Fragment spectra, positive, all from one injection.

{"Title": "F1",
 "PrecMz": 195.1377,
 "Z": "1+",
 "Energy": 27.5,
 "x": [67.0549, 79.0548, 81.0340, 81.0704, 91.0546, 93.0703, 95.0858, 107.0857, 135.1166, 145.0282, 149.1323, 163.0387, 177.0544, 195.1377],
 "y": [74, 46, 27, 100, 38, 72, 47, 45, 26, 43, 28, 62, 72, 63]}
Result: Ion formula C12H19O2+; adduct and structure open.
Peak assignments: m/z 195.1377 precursor | m/z 149.1323 C11H17+ (CH2O2 lost) | m/z 135.1166 C10H15+ (C2H4O2 lost) | m/z 107.0857 C8H11+ (C4H8O2 lost) | m/z 95.0858 C7H11+ (C5H8O2 lost) | m/z 93.0703 C7H9+ (C5H10O2 lost) | m/z 91.0546 C7H7+ (C5H12O2 lost) | m/z 81.0704 C6H9+ (C6H10O2 lost) | m/z 81.0340 C5H5O+ (C7H14O lost) | m/z 79.0548 C6H7+ (C6H12O2 lost) | m/z 67.0549 C5H7+ (C7H12O2 lost)

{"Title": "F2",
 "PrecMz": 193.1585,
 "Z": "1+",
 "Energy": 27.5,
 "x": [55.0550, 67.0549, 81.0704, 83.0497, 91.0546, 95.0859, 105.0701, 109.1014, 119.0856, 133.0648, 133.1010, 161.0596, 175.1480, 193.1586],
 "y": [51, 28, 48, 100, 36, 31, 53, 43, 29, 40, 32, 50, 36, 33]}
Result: Ion formula C13H21O+; adduct and structure open.
Structure candidates for C13H20O [M+H]+, most likely first: pseudoionone, CC(=O)C=CC=C(C)CCC=C(C)C, p=0.17 | Ionone, CC(=O)C=CC1C(C)=CCCC1(C)C, p=0.09 | 8-methyl-5-propan-2-ylnona-3,6,8-trien-2-one, C=C(C)C=CC(C=CC(C)=O)C(C)C, p=0.03 | something else, p=0.71
Peak assignments: m/z 193.1586 precursor | m/z 175.1480 C13H19+ (H2O lost) | m/z 133.1010 C10H13+ (C3H8O lost) | m/z 119.0856 C9H11+ (C4H10O lost) | m/z 109.1014 C8H13+ (C5H8O lost) | m/z 105.0701 C8H9+ (C5H12O lost) | m/z 95.0859 C7H11+ (C6H10O lost) | m/z 91.0546 C7H7+ (C6H14O lost) | m/z 83.0497 C5H7O+ (C8H14 lost) | m/z 81.0704 C6H9+ (C7H12O lost) | m/z 67.0549 C5H7+ (C8H14O lost) | m/z 55.0550 C4H7+ (C9H14O lost)

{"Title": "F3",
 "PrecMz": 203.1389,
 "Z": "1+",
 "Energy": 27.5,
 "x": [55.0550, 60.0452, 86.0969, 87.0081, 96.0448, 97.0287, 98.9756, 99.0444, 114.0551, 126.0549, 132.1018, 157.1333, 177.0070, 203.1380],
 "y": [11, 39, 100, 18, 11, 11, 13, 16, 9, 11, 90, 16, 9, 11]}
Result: Ion C9H19N2O3+, likely [M+H]+ of C9H18N2O3; structure open. Likely class: Carboxylic acids and derivatives.
Structure candidates for C9H18N2O3 [M+H]+, most likely first: Ala-Ile, CCC(C)C(NC(=O)C(C)N)C(=O)O, p=0.16 | Ala-Leu, CC(C)CC(NC(=O)C(C)N)C(=O)O, p=0.15 | something else, p=0.69
Peak assignments: m/z 203.1380 precursor | m/z 157.1333 C8H17N2O+ (CH2O2 lost) | m/z 132.1018 C6H14NO2+ (C3H5NO lost) | m/z 126.0549 C6H8NO2+ (C3H11NO lost) | m/z 114.0551 C5H8NO2+ (C4H11NO lost) | m/z 99.0444 C5H7O2+ (C4H12N2O lost) | m/z 97.0287 C5H5O2+ (C4H14N2O lost) | m/z 96.0448 C5H6NO+ (C4H13NO2 lost) | m/z 87.0081 C3H3O3+ (C6H16N2 lost) | m/z 86.0969 C5H12N+ (C4H7NO3 lost) | m/z 60.0452 C2H6NO+ (C7H13NO2 lost) | m/z 55.0550 C4H7+ (C5H12N2O3 lost)

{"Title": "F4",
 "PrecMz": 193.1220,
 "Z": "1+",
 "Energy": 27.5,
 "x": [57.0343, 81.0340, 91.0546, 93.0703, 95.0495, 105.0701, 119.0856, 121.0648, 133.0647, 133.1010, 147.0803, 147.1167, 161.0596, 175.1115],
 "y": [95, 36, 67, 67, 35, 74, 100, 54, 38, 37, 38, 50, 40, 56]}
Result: Ion formula C12H17O2+; adduct and structure open.
Structure candidates for C12H16O2 [M+H]+, most likely first: CCC(=O)C=CC=CC=CC(=O)CC (in silico), p=0.11 | something else, p=0.89
Peak assignments: m/z 175.1115 C12H15O+ (H2O lost) | m/z 147.1167 C11H15+ (CH2O2 lost) | m/z 147.0803 C10H11O+ (C2H6O lost) | m/z 133.1010 C10H13+ (C2H4O2 lost) | m/z 133.0647 C9H9O+ (C3H8O lost) | m/z 121.0648 C8H9O+ (C4H8O lost) | m/z 119.0856 C9H11+ (C3H6O2 lost) | m/z 105.0701 C8H9+ (C4H8O2 lost) | m/z 95.0495 C6H7O+ (C6H10O lost) | m/z 93.0703 C7H9+ (C5H8O2 lost) | m/z 91.0546 C7H7+ (C5H10O2 lost) | m/z 81.0340 C5H5O+ (C7H12O lost) | m/z 57.0343 C3H5O+ (C9H12O lost)

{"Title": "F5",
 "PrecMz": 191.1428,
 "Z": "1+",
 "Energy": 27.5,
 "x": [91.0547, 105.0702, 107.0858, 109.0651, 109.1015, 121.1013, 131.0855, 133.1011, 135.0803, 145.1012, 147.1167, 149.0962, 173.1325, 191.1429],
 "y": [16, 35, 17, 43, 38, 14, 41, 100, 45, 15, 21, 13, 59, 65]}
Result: Ion formula C13H19O+; adduct and structure open.
Peak assignments: m/z 191.1429 precursor | m/z 173.1325 C13H17+ (H2O lost) | m/z 149.0962 C10H13O+ (C3H6 lost) | m/z 147.1167 C11H15+ (C2H4O lost) | m/z 145.1012 C11H13+ (C2H6O lost) | m/z 135.0803 C9H11O+ (C4H8 lost) | m/z 133.1011 C10H13+ (C3H6O lost) | m/z 131.0855 C10H11+ (C3H8O lost) | m/z 121.1013 C9H13+ (C4H6O lost) | m/z 109.1015 C8H13+ (C5H6O lost) | m/z 109.0651 C7H9O+ (C6H10 lost) | m/z 107.0858 C8H11+ (C5H8O lost) | m/z 105.0702 C8H9+ (C5H10O lost) | m/z 91.0547 C7H7+ (C6H12O lost)

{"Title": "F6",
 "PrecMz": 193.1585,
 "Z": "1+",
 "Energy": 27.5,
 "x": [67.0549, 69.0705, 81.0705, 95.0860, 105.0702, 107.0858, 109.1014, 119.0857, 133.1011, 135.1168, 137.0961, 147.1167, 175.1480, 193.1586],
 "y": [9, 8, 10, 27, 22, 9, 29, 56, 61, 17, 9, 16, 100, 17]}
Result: Ion formula C13H21O+; adduct and structure open.
Peak assignments: m/z 193.1586 precursor | m/z 175.1480 C13H19+ (H2O lost) | m/z 147.1167 C11H15+ (C2H6O lost) | m/z 137.0961 C9H13O+ (C4H8 lost) | m/z 135.1168 C10H15+ (C3H6O lost) | m/z 133.1011 C10H13+ (C3H8O lost) | m/z 119.0857 C9H11+ (C4H10O lost) | m/z 109.1014 C8H13+ (C5H8O lost) | m/z 107.0858 C8H11+ (C5H10O lost) | m/z 105.0702 C8H9+ (C5H12O lost) | m/z 95.0860 C7H11+ (C6H10O lost) | m/z 81.0705 C6H9+ (C7H12O lost) | m/z 69.0705 C5H9+ (C8H12O lost) | m/z 67.0549 C5H7+ (C8H14O lost)

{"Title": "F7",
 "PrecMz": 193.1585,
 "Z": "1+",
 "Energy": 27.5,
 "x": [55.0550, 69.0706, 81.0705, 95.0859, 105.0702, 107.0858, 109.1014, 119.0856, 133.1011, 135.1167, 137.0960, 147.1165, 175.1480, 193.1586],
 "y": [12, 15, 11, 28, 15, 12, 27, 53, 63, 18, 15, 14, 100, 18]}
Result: Level 3: related to the [M+H-2H2O]+ ion of 12-Hydroxy lauric acid, O=C(O)CCCCCCCCCCCO, with +C (+12.0000 Da). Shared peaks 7, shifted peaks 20. That gives C13H21O+.
Peak assignments: m/z 193.1586 precursor | m/z 175.1480 C13H19+ (H2O lost) | m/z 147.1165 C11H15+ (C2H6O lost) | m/z 137.0960 C9H13O+ (C4H8 lost) | m/z 135.1167 C10H15+ (C3H6O lost) | m/z 133.1011 C10H13+ (C3H8O lost) | m/z 119.0856 C9H11+ (C4H10O lost) | m/z 109.1014 C8H13+ (C5H8O lost) | m/z 107.0858 C8H11+ (C5H10O lost) | m/z 105.0702 C8H9+ (C5H12O lost) | m/z 95.0859 C7H11+ (C6H10O lost) | m/z 81.0705 C6H9+ (C7H12O lost) | m/z 69.0706 C5H9+ (C8H12O lost) | m/z 55.0550 C4H7+ (C9H14O lost)

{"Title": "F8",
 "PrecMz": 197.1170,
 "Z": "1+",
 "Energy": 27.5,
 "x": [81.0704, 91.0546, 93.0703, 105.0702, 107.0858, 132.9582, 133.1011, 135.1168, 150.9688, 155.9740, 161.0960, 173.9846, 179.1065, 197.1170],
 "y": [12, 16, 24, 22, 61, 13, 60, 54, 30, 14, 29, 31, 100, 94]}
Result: [M+H]+ of C11H16O3. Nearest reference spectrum Loliolide, CC1(C)CC(O)CC2(C)OC(=O)C=C12; the fit is partial, so an isomer is as likely. Belongs to Organoheterocyclic compounds / Benzofurans.
Peak assignments: m/z 197.1170 precursor | m/z 179.1065 C11H15O2+ (H2O lost) | m/z 161.0960 C11H13O+ (2 H2O lost) | m/z 135.1168 C10H15+ (CH2O3 lost) | m/z 133.1011 C10H13+ (CH2O2 + H2O lost) | m/z 107.0858 C8H11+ (C3H6O3 lost) | m/z 105.0702 C8H9+ (C3H8O3 lost) | m/z 93.0703 C7H9+ (C4H8O3 lost) | m/z 91.0546 C7H7+ (C4H10O3 lost) | m/z 81.0704 C6H9+ (C5H8O3 lost)

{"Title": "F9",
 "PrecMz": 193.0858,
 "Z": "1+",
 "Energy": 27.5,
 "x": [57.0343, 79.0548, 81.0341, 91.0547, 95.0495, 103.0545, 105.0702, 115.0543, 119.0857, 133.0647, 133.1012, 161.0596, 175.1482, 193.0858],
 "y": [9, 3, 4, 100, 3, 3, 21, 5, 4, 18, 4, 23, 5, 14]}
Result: Ion formula C11H13O3+; adduct and structure open.
Peak assignments: m/z 193.0858 precursor | m/z 161.0596 C10H9O2+ (CH4O lost) | m/z 133.0647 C9H9O+ (C2H4O2 lost) | m/z 115.0543 C9H7+ (C2H6O3 lost) | m/z 105.0702 C8H9+ (C3H4O3 lost) | m/z 91.0547 C7H7+ (C4H6O3 lost) | m/z 81.0341 C5H5O+ (C6H8O2 lost) | m/z 57.0343 C3H5O+ (C8H8O2 lost)

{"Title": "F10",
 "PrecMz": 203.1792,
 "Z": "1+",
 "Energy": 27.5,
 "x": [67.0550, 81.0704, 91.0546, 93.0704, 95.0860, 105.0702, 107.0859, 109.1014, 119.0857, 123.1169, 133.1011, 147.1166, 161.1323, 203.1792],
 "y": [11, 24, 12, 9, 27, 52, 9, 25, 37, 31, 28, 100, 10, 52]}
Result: Ion formula C15H23+; adduct and structure open.
Peak assignments: m/z 203.1792 precursor | m/z 161.1323 C12H17+ (C3H6 lost) | m/z 147.1166 C11H15+ (C4H8 lost) | m/z 133.1011 C10H13+ (C5H10 lost) | m/z 123.1169 C9H15+ (C6H8 lost) | m/z 119.0857 C9H11+ (C6H12 lost) | m/z 109.1014 C8H13+ (C7H10 lost) | m/z 107.0859 C8H11+ (C7H12 lost) | m/z 105.0702 C8H9+ (C7H14 lost) | m/z 95.0860 C7H11+ (C8H12 lost) | m/z 93.0704 C7H9+ (C8H14 lost) | m/z 91.0546 C7H7+ (C8H16 lost) | m/z 81.0704 C6H9+ (C9H14 lost) | m/z 67.0550 C5H7+ (C10H16 lost)

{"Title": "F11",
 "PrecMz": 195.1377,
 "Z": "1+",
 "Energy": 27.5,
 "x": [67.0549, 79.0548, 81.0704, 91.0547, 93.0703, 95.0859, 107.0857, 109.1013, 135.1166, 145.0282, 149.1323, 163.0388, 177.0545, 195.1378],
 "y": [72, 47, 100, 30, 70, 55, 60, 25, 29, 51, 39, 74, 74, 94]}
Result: Ion formula C12H19O2+; adduct and structure open.
Peak assignments: m/z 195.1378 precursor | m/z 149.1323 C11H17+ (CH2O2 lost) | m/z 135.1166 C10H15+ (C2H4O2 lost) | m/z 109.1013 C8H13+ (C4H6O2 lost) | m/z 107.0857 C8H11+ (C4H8O2 lost) | m/z 95.0859 C7H11+ (C5H8O2 lost) | m/z 93.0703 C7H9+ (C5H10O2 lost) | m/z 91.0547 C7H7+ (C5H12O2 lost) | m/z 81.0704 C6H9+ (C6H10O2 lost) | m/z 79.0548 C6H7+ (C6H12O2 lost) | m/z 67.0549 C5H7+ (C7H12O2 lost)

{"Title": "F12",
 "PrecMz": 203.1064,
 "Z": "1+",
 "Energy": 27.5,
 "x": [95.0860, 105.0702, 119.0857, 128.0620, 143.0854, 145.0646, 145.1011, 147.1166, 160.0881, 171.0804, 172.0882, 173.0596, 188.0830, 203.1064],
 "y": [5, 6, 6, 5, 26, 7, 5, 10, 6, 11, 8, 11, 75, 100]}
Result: Ion formula C13H15O2+; adduct and structure open.
Peak assignments: m/z 203.1064 precursor | m/z 188.0830 C12H12O2+• | m/z 173.0596 C11H9O2+ (C2H6 lost) | m/z 171.0804 C12H11O+ (CH4O lost) | m/z 147.1166 C11H15+ (C2O2 lost) | m/z 145.1011 C11H13+ (C2H2O2 lost) | m/z 145.0646 C10H9O+ (C3H6O lost) | m/z 143.0854 C11H11+ (C2H4O2 lost) | m/z 119.0857 C9H11+ (C4H4O2 lost) | m/z 105.0702 C8H9+ (C5H6O2 lost) | m/z 95.0860 C7H11+ (C6H4O2 lost)

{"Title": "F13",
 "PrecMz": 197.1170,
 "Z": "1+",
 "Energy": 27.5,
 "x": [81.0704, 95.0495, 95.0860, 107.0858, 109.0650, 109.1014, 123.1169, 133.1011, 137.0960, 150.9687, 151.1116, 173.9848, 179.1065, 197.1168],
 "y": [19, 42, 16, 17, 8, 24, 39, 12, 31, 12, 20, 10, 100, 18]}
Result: Ion C11H17O3+, likely [M+H]+ of C11H16O3; structure open.
Peak assignments: m/z 197.1168 precursor | m/z 179.1065 C11H15O2+ (H2O lost) | m/z 151.1116 C10H15O+ (CH2O2 lost) | m/z 137.0960 C9H13O+ (C2H4O2 lost) | m/z 133.1011 C10H13+ (CH2O2 + H2O lost) | m/z 123.1169 C9H15+ (C2H2O3 lost) | m/z 109.1014 C8H13+ (C3H4O3 lost) | m/z 109.0650 C7H9O+ (C4H8O2 lost) | m/z 107.0858 C8H11+ (C3H6O3 lost) | m/z 95.0860 C7H11+ (C4H6O3 lost) | m/z 95.0495 C6H7O+ (C5H10O2 lost) | m/z 81.0704 C6H9+ (C5H8O3 lost)

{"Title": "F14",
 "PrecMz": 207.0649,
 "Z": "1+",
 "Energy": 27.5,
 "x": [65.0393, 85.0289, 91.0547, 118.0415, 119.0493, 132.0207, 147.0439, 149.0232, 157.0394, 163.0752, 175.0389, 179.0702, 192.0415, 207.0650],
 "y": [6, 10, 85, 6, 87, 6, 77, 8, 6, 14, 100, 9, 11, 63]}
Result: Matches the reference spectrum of Sinapic acid. Formula C11H12O5, ion [M+H-H2O]+, structure COc1cc(C=CC(=O)O)cc(OC)c1O. A positional isomer or stereoisomer could give the same spectrum. Belongs to Cinnamic acids and derivatives.
Peak assignments: m/z 207.0650 precursor | m/z 192.0415 C10H8O4+• | m/z 179.0702 C10H11O3+ (CO lost) | m/z 175.0389 C10H7O3+ (CH4O lost) | m/z 149.0232 C8H5O3+ (C3H6O lost) | m/z 147.0439 C9H7O2+ coumaroyl acylium | m/z 119.0493 C8H7O+ (C3H4O3 lost) | m/z 91.0547 C7H7+ benzyl/tropylium | m/z 65.0393 C5H5+ (C6H6O4 lost)

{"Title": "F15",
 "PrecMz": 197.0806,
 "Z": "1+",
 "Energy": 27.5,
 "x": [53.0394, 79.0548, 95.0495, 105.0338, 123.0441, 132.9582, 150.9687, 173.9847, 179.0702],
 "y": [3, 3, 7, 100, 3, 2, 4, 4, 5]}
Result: Ion C10H13O4+, likely [M+H]+ of C10H12O4; structure open. Likely class: Benzene and substituted derivatives.
Structure candidates for C10H12O4 [M+H]+, most likely first: 2,3-dihydroxypropyl benzoate, O=C(OCC(O)CO)c1ccccc1, p=0.22 | something else, p=0.78
Peak assignments: m/z 179.0702 C10H11O3+ (H2O lost) | m/z 105.0338 C7H5O+ (C3H8O3 lost) | m/z 95.0495 C6H7O+ (C4H6O3 lost)

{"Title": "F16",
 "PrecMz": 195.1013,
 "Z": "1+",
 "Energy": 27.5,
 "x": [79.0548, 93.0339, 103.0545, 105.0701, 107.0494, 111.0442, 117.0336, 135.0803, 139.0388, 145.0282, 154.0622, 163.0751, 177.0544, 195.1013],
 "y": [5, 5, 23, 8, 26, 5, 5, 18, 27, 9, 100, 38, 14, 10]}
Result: Ion C11H15O3+, likely [M+H]+ of C11H14O3; structure open.
Structure candidates for C11H14O3 [M+H]+, most likely first: Methoxyeugenol, C=CCc1cc(OC)c(O)c(OC)c1, p=0.49 | something else, p=0.51
Peak assignments: m/z 195.1013 precursor | m/z 163.0751 C10H11O2+ (CH4O lost) | m/z 154.0622 C8H10O3+• | m/z 139.0388 C7H7O3+ (C4H8 lost) | m/z 135.0803 C9H11O+ (C2H4O2 lost) | m/z 117.0336 C8H5O+ (C3H10O2 lost) | m/z 111.0442 C6H7O2+ (C5H8O lost) | m/z 107.0494 C7H7O+ (C4H8O2 lost) | m/z 105.0701 C8H9+ (C3H6O3 lost) | m/z 103.0545 C8H7+ (C3H8O3 lost) | m/z 93.0339 C6H5O+ (C5H10O2 lost) | m/z 79.0548 C6H7+ (C5H8O3 lost)

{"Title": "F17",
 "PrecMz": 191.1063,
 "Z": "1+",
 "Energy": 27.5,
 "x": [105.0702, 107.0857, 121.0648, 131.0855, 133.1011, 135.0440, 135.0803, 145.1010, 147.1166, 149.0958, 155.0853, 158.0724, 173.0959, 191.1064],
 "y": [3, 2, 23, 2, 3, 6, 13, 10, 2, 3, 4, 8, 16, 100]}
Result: Ion formula C12H15O2+; adduct and structure open.
Peak assignments: m/z 191.1064 precursor | m/z 173.0959 C12H13O+ (H2O lost) | m/z 158.0724 C11H10O+• | m/z 155.0853 C12H11+ (2 H2O lost) | m/z 149.0958 C10H13O+ (C2H2O lost) | m/z 147.1166 C11H15+ (CO2 lost) | m/z 145.1010 C11H13+ (CH2O2 lost) | m/z 135.0803 C9H11O+ (C3H4O lost) | m/z 135.0440 C8H7O2+ (C4H8 lost) | m/z 133.1011 C10H13+ (C2H2O2 lost) | m/z 131.0855 C10H11+ (C2H4O2 lost) | m/z 121.0648 C8H9O+ (C4H6O lost) | m/z 107.0857 C8H11+ (C4H4O2 lost) | m/z 105.0702 C8H9+ (C4H6O2 lost)

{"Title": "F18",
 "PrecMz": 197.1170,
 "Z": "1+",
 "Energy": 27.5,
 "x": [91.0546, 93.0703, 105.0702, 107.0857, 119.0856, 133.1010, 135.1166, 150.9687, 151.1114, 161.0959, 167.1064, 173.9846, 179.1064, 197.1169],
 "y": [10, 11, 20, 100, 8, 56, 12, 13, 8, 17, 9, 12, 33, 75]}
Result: C11H16O3, [M+H]+: Loliolide or an isomer (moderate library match). CC1(C)CC(O)CC2(C)OC(=O)C=C12.
Peak assignments: m/z 197.1169 precursor | m/z 179.1064 C11H15O2+ (H2O lost) | m/z 161.0959 C11H13O+ (2 H2O lost) | m/z 151.1114 C10H15O+ (CH2O2 lost) | m/z 135.1166 C10H15+ (CH2O3 lost) | m/z 133.1010 C10H13+ (CH2O2 + H2O lost) | m/z 119.0856 C9H11+ (C2H6O3 lost) | m/z 107.0857 C8H11+ (C3H6O3 lost) | m/z 105.0702 C8H9+ (C3H8O3 lost) | m/z 93.0703 C7H9+ (C4H8O3 lost) | m/z 91.0546 C7H7+ (C4H10O3 lost)

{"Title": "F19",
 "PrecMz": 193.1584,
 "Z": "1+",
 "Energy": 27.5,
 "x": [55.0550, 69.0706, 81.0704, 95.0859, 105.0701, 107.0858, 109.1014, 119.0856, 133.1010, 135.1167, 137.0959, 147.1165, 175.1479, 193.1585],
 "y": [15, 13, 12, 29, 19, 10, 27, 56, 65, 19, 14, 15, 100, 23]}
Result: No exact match. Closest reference: 12-Hydroxy lauric acid, O=C(O)CCCCCCCCCCCO ([M+H-2H2O]+ 181.1587), shifted by +12.0000 (+C). 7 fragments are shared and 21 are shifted. That gives C13H21O+. The link is tentative.
Peak assignments: m/z 193.1585 precursor | m/z 175.1479 C13H19+ (H2O lost) | m/z 147.1165 C11H15+ (C2H6O lost) | m/z 137.0959 C9H13O+ (C4H8 lost) | m/z 135.1167 C10H15+ (C3H6O lost) | m/z 133.1010 C10H13+ (C3H8O lost) | m/z 119.0856 C9H11+ (C4H10O lost) | m/z 109.1014 C8H13+ (C5H8O lost) | m/z 107.0858 C8H11+ (C5H10O lost) | m/z 105.0701 C8H9+ (C5H12O lost) | m/z 95.0859 C7H11+ (C6H10O lost) | m/z 81.0704 C6H9+ (C7H12O lost) | m/z 69.0706 C5H9+ (C8H12O lost) | m/z 55.0550 C4H7+ (C9H14O lost)

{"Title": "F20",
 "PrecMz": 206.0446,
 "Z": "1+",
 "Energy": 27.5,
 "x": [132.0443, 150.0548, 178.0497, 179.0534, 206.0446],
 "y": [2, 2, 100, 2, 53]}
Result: Ion C10H8NO4+, likely [M+H]+ of C10H7NO4; structure open. Likely class: Quinolines and derivatives.
Structure candidates for C10H7NO4 [M+H]+, most likely first: xanthurenic acid, O=C(O)c1cc(O)c2cccc(O)c2n1, p=0.36 | 6-hydroxykynurenic acid, O=C(O)c1cc(=O)c2cc(O)ccc2[nH]1, p=0.04 | something else, p=0.60
Peak assignments: m/z 206.0446 precursor | m/z 178.0497 C9H8NO3+ (CO lost)

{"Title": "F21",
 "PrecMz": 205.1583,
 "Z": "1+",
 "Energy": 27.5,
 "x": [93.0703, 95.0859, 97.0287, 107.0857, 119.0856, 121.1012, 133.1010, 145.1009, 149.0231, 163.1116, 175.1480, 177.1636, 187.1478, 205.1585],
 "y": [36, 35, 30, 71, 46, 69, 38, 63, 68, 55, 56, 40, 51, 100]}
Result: Ion formula C14H21O+; adduct and structure open.
Peak assignments: m/z 205.1585 precursor | m/z 187.1478 C14H19+ (H2O lost) | m/z 177.1636 C13H21+ (CO lost) | m/z 175.1480 C13H19+ (CH2O lost) | m/z 163.1116 C11H15O+ (C3H6 lost) | m/z 145.1009 C11H13+ (C3H8O lost) | m/z 133.1010 C10H13+ (C4H8O lost) | m/z 121.1012 C9H13+ (C5H8O lost) | m/z 119.0856 C9H11+ (C5H10O lost) | m/z 107.0857 C8H11+ (C6H10O lost) | m/z 95.0859 C7H11+ (C7H10O lost) | m/z 93.0703 C7H9+ (C7H12O lost)

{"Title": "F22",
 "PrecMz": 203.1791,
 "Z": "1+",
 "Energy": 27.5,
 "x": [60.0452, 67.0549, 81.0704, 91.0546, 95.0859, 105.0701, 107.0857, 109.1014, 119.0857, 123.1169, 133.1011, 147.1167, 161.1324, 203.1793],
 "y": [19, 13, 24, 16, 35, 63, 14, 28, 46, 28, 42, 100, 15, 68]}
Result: Ion formula C15H23+; adduct and structure open.
Peak assignments: m/z 203.1793 precursor | m/z 161.1324 C12H17+ (C3H6 lost) | m/z 147.1167 C11H15+ (C4H8 lost) | m/z 133.1011 C10H13+ (C5H10 lost) | m/z 123.1169 C9H15+ (C6H8 lost) | m/z 119.0857 C9H11+ (C6H12 lost) | m/z 109.1014 C8H13+ (C7H10 lost) | m/z 107.0857 C8H11+ (C7H12 lost) | m/z 105.0701 C8H9+ (C7H14 lost) | m/z 95.0859 C7H11+ (C8H12 lost) | m/z 91.0546 C7H7+ (C8H16 lost) | m/z 81.0704 C6H9+ (C9H14 lost) | m/z 67.0549 C5H7+ (C10H16 lost)

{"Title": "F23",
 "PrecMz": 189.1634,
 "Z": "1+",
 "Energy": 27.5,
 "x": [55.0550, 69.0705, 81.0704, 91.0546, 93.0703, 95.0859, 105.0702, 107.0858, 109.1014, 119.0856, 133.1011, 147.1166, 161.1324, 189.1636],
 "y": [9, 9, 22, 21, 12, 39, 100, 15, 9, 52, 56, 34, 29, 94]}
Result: Ion formula C14H21+; adduct and structure open.
Structure candidates for C14H22O [M+H-H2O]+, most likely first: C=C(C)C1CCC2(C)CCC(O)C=C2C1, p=0.09 | CC1(O)CCC2C=CCC3C(C21)C3(C)C (in silico), p=0.03 | CC1=CC2(C=CC(C)O2)C(C(C)C)CC1, p=0.03 | something else, p=0.85
Peak assignments: m/z 189.1636 precursor | m/z 161.1324 C12H17+ (C2H4 lost) | m/z 147.1166 C11H15+ (C3H6 lost) | m/z 133.1011 C10H13+ (C4H8 lost) | m/z 119.0856 C9H11+ (C5H10 lost) | m/z 109.1014 C8H13+ (C6H8 lost) | m/z 107.0858 C8H11+ (C6H10 lost) | m/z 105.0702 C8H9+ (C6H12 lost) | m/z 95.0859 C7H11+ (C7H10 lost) | m/z 93.0703 C7H9+ (C7H12 lost) | m/z 91.0546 C7H7+ (C7H14 lost) | m/z 81.0704 C6H9+ (C8H12 lost) | m/z 69.0705 C5H9+ (C9H12 lost) | m/z 55.0550 C4H7+ (C10H14 lost)

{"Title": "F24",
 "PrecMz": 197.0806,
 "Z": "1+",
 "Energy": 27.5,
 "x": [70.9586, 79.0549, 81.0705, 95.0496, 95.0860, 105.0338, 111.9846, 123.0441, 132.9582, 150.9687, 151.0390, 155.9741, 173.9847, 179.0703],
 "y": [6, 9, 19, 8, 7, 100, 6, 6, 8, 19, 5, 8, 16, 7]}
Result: Ion C10H13O4+, likely [M+H]+ of C10H12O4; structure open. Likely class: Benzene and substituted derivatives.
Structure candidates for C10H12O4 [M+H]+, most likely first: 2,3-dihydroxypropyl benzoate, O=C(OCC(O)CO)c1ccccc1, p=0.22 | something else, p=0.78
Peak assignments: m/z 179.0703 C10H11O3+ (H2O lost) | m/z 151.0390 C8H7O3+ (C2H6O lost) | m/z 123.0441 C7H7O2+ (C3H6O2 lost) | m/z 105.0338 C7H5O+ (C3H8O3 lost) | m/z 95.0860 C7H11+ (C3H2O4 lost) | m/z 95.0496 C6H7O+ (C4H6O3 lost) | m/z 81.0705 C6H9+ (C4H4O4 lost) | m/z 79.0549 C6H7+ (C4H6O4 lost)

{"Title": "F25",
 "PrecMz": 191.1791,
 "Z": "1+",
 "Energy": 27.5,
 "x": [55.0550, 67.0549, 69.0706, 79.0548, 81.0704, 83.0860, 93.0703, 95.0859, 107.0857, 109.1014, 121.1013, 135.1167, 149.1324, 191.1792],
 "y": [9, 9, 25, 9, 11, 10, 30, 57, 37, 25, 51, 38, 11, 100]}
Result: Ion formula C14H23+; adduct and structure open.
Peak assignments: m/z 191.1792 precursor | m/z 149.1324 C11H17+ (C3H6 lost) | m/z 135.1167 C10H15+ (C4H8 lost) | m/z 121.1013 C9H13+ (C5H10 lost) | m/z 109.1014 C8H13+ (C6H10 lost) | m/z 107.0857 C8H11+ (C6H12 lost) | m/z 95.0859 C7H11+ (C7H12 lost) | m/z 93.0703 C7H9+ (C7H14 lost) | m/z 83.0860 C6H11+ (C8H12 lost) | m/z 81.0704 C6H9+ (C8H14 lost) | m/z 79.0548 C6H7+ (C8H16 lost) | m/z 69.0706 C5H9+ (C9H14 lost) | m/z 67.0549 C5H7+ (C9H16 lost) | m/z 55.0550 C4H7+ (C10H16 lost)

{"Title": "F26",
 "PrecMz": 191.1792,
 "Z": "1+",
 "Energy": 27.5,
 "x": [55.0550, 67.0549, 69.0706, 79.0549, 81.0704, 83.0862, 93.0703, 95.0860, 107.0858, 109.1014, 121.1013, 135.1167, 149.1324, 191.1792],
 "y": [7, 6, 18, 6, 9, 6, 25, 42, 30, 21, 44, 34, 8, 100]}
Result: Ion formula C14H23+; adduct and structure open.
Peak assignments: m/z 191.1792 precursor | m/z 149.1324 C11H17+ (C3H6 lost) | m/z 135.1167 C10H15+ (C4H8 lost) | m/z 121.1013 C9H13+ (C5H10 lost) | m/z 109.1014 C8H13+ (C6H10 lost) | m/z 107.0858 C8H11+ (C6H12 lost) | m/z 95.0860 C7H11+ (C7H12 lost) | m/z 93.0703 C7H9+ (C7H14 lost) | m/z 83.0862 C6H11+ (C8H12 lost) | m/z 81.0704 C6H9+ (C8H14 lost) | m/z 79.0549 C6H7+ (C8H16 lost) | m/z 69.0706 C5H9+ (C9H14 lost) | m/z 67.0549 C5H7+ (C9H16 lost) | m/z 55.0550 C4H7+ (C10H16 lost)

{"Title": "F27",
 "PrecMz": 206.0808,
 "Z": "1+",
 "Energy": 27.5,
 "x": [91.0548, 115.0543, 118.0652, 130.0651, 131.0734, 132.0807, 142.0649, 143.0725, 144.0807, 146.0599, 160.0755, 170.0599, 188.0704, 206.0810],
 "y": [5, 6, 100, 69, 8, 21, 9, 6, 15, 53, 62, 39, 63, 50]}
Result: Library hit: Indolelactic acid; C11H11NO3; [M+H]+; O=C(O)C(O)Cc1c[nH]c2ccccc12. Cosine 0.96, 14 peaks.
Peak assignments: m/z 206.0810 precursor | m/z 188.0704 C11H10NO2+ (H2O lost) | m/z 170.0599 C11H8NO+ (2 H2O lost) | m/z 160.0755 C10H10NO+ (CH2O2 lost) | m/z 146.0599 C9H8NO+ (C2H4O2 lost) | m/z 144.0807 C10H10N+ (CH2O3 lost) | m/z 142.0649 C10H8N+ (CH2O2 + H2O lost) | m/z 132.0807 C9H10N+ (piece *Cc1c[nH]c2ccccc12) | m/z 130.0651 C9H8N+ indolylmethyl (quinolinium) | m/z 118.0652 C8H8N+ (piece *c1c[nH]c2ccccc12) | m/z 115.0543 C9H7+ (C2H5NO3 lost)

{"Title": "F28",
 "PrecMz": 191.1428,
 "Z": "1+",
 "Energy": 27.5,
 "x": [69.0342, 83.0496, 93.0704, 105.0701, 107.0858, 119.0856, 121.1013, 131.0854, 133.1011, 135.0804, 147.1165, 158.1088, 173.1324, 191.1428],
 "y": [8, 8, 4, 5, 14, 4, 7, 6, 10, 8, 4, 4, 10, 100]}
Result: Ion formula C13H19O+; adduct and structure open.
Peak assignments: m/z 191.1428 precursor | m/z 173.1324 C13H17+ (H2O lost) | m/z 158.1088 C12H14+• | m/z 147.1165 C11H15+ (C2H4O lost) | m/z 135.0804 C9H11O+ (C4H8 lost) | m/z 133.1011 C10H13+ (C3H6O lost) | m/z 131.0854 C10H11+ (C3H8O lost) | m/z 121.1013 C9H13+ (C4H6O lost) | m/z 119.0856 C9H11+ (C4H8O lost) | m/z 107.0858 C8H11+ (C5H8O lost) | m/z 105.0701 C8H9+ (C5H10O lost) | m/z 93.0704 C7H9+ (C6H10O lost) | m/z 83.0496 C5H7O+ (C8H12 lost) | m/z 69.0342 C4H5O+ (C9H14 lost)

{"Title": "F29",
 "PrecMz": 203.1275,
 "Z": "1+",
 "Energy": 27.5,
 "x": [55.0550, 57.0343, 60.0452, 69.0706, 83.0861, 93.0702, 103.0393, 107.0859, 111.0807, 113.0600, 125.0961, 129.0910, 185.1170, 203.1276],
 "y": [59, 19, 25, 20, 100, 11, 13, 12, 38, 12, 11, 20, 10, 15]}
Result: Ion formula C10H19O4+; adduct and structure open.
Peak assignments: m/z 203.1276 precursor | m/z 185.1170 C10H17O3+ (H2O lost) | m/z 129.0910 C7H13O2+ (C3H6O2 lost) | m/z 125.0961 C8H13O+ (C2H6O3 lost) | m/z 113.0600 C6H9O2+ (C4H10O2 lost) | m/z 111.0807 C7H11O+ (C3H8O3 lost) | m/z 107.0859 C8H11+ (C2H8O4 lost) | m/z 103.0393 C4H7O3+ (C6H12O lost) | m/z 93.0702 C7H9+ (C3H10O4 lost) | m/z 83.0861 C6H11+ (C4H8O4 lost) | m/z 69.0706 C5H9+ (C5H10O4 lost) | m/z 57.0343 C3H5O+ (C7H14O3 lost) | m/z 55.0550 C4H7+ (C6H12O4 lost)

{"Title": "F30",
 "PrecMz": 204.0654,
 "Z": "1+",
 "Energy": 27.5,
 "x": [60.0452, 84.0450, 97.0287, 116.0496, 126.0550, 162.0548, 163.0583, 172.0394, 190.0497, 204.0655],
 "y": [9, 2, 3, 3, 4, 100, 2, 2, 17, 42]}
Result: Ion formula C11H10NO3+; adduct and structure open.
Peak assignments: m/z 204.0655 precursor | m/z 190.0497 C10H8NO3+ (CH2 lost) | m/z 162.0548 C9H8NO2+ (C2H2O lost)

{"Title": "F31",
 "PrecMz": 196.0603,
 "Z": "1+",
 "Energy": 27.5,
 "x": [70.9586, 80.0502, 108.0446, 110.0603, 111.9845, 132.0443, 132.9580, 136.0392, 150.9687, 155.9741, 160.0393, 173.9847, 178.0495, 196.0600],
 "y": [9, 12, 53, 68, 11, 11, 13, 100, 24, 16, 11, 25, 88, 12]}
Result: Ion C9H10NO4+, likely [M+H]+ of C9H9NO4; structure open.
Peak assignments: m/z 196.0600 precursor | m/z 178.0495 C9H8NO3+ (H2O lost) | m/z 160.0393 C9H6NO2+ (2 H2O lost) | m/z 136.0392 C7H6NO2+ (C2H4O2 lost) | m/z 132.0443 C8H6NO+ (CH2O2 + H2O lost) | m/z 110.0603 C6H8NO+ (C3H2O3 lost) | m/z 108.0446 C6H6NO+ (C3H4O3 lost) | m/z 80.0502 C5H6N+ (C4H4O4 lost)

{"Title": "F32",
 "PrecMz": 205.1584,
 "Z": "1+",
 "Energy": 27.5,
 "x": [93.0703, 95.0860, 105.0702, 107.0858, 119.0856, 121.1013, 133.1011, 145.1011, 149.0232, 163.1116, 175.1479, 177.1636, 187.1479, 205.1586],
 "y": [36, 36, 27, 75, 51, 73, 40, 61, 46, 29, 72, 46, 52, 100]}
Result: Ion formula C14H21O+; adduct and structure open.
Peak assignments: m/z 205.1586 precursor | m/z 187.1479 C14H19+ (H2O lost) | m/z 177.1636 C13H21+ (CO lost) | m/z 175.1479 C13H19+ (CH2O lost) | m/z 163.1116 C11H15O+ (C3H6 lost) | m/z 145.1011 C11H13+ (C3H8O lost) | m/z 133.1011 C10H13+ (C4H8O lost) | m/z 121.1013 C9H13+ (C5H8O lost) | m/z 119.0856 C9H11+ (C5H10O lost) | m/z 107.0858 C8H11+ (C6H10O lost) | m/z 105.0702 C8H9+ (C6H12O lost) | m/z 95.0860 C7H11+ (C7H10O lost) | m/z 93.0703 C7H9+ (C7H12O lost)

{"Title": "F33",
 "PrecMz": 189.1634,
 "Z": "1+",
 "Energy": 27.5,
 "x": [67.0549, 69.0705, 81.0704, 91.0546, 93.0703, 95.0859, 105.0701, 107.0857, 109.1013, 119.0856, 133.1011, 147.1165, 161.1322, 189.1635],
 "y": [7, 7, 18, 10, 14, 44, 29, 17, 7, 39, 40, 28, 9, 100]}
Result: Ion formula C14H21+; adduct and structure open.
Peak assignments: m/z 189.1635 precursor | m/z 161.1322 C12H17+ (C2H4 lost) | m/z 147.1165 C11H15+ (C3H6 lost) | m/z 133.1011 C10H13+ (C4H8 lost) | m/z 119.0856 C9H11+ (C5H10 lost) | m/z 109.1013 C8H13+ (C6H8 lost) | m/z 107.0857 C8H11+ (C6H10 lost) | m/z 105.0701 C8H9+ (C6H12 lost) | m/z 95.0859 C7H11+ (C7H10 lost) | m/z 93.0703 C7H9+ (C7H12 lost) | m/z 91.0546 C7H7+ (C7H14 lost) | m/z 81.0704 C6H9+ (C8H12 lost) | m/z 69.0705 C5H9+ (C9H12 lost) | m/z 67.0549 C5H7+ (C9H14 lost)

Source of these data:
Species named by the depositors: Ziziphus jujuba
Mass spectrometer: Q Exactive
Data set: Reference metabolome of Ziziphus jujuba, several tissues, redundant spectra removed
